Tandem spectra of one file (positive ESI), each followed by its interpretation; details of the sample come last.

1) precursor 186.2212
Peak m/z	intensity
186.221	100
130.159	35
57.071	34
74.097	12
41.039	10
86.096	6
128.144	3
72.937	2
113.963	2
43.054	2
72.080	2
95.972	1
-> Ion formula C12H28N+; adduct and structure open. Class: Organonitrogen compounds. (p = 1.00).

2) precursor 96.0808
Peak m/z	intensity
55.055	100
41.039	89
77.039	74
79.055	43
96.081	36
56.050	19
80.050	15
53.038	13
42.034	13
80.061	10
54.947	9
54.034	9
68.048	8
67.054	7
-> Ion formula C6H10N+; adduct and structure open. (p = 0.99).

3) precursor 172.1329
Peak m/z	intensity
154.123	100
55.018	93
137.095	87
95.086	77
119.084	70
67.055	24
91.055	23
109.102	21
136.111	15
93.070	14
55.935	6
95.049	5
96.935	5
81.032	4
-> gabapentin, C9H17NO2, [M+H]+, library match (level 2). SMILES NCC1(CC(=O)O)CCCCC1 No standard was run, so an isomer is possible. Compound class: Carboxylic acids and derivatives.

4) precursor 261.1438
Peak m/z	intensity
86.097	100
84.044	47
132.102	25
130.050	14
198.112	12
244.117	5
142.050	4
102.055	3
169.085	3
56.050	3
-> Level 2: gamma-Glutamylleucine | C11H20N2O5 | [M+H]+ | C(N)(CCC(=O)NC(CC(C)C)C(=O)O)C(=O)O Stereochemistry is not determined. Class: Organic acids and derivatives / Carboxylic acids and derivatives.

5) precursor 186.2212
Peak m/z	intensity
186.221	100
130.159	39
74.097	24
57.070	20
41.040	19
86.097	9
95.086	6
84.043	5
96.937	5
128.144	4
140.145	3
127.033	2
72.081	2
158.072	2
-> Ion formula C12H28N+; adduct and structure open. Class: Organonitrogen compounds. (p = 1.00).

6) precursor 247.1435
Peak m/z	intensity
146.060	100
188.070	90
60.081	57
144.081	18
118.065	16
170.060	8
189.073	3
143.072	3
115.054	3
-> Level 2: Hypaphorine | C14H18N2O2 | [M+H]+ | C[N+](C)(C)C(Cc1c[nH]c2ccccc12)C(=O)[O-] Regioisomers cannot be ruled out by MS2. Class: Carboxylic acids and derivatives.

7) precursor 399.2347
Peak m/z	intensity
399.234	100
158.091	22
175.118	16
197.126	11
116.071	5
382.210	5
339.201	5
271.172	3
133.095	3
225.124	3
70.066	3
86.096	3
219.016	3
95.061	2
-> C17H31N6O5+; most likely C17H30N6O5 as [M+H]+. No structure assigned. Class: Polypeptides. (p = 0.97).
Candidates for C17H30N6O5 [M+H]+, with the chance of each: CC(C)CC(NC(=O)C1CCC(=O)N1)C(=O)NC(CCCN=C(N)N)C(=O)O, p=45% | Pyroglutamylisoleucylarginine, CCC(C)C(NC(=O)C1CCC(=O)N1)C(=O)NC(CCCN=C(N)N)C(=O)O, p=12% | none of these, p=43%

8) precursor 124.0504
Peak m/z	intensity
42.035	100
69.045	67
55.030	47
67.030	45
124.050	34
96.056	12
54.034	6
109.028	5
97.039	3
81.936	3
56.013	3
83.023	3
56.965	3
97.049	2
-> Ion formula C5H6N3O+; adduct and structure open. (p = 1.00).

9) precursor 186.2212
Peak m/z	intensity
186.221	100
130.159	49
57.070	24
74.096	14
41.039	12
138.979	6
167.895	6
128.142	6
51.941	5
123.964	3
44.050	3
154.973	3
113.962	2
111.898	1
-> Ion formula C12H28N+; adduct and structure open. Class: Organonitrogen compounds. (p = 1.00).

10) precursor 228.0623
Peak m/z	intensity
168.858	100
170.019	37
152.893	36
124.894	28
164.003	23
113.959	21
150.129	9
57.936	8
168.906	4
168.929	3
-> Not annotated.

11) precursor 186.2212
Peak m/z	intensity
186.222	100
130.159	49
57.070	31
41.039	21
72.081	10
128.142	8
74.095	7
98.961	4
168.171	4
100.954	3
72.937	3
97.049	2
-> Ion formula C12H28N+; adduct and structure open. Class: Organonitrogen compounds. (p = 1.00).

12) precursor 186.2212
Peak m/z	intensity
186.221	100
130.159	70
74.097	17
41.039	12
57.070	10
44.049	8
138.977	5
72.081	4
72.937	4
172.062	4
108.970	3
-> Ion formula C12H28N+; adduct and structure open. Class: Organonitrogen compounds. (p = 1.00).

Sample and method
Sample origin: Homo sapiens
Instrument: 6545 Q-TOF LC/MS
Dataset: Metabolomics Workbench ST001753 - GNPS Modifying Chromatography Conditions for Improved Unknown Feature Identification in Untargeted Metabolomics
Keywords: GNPS
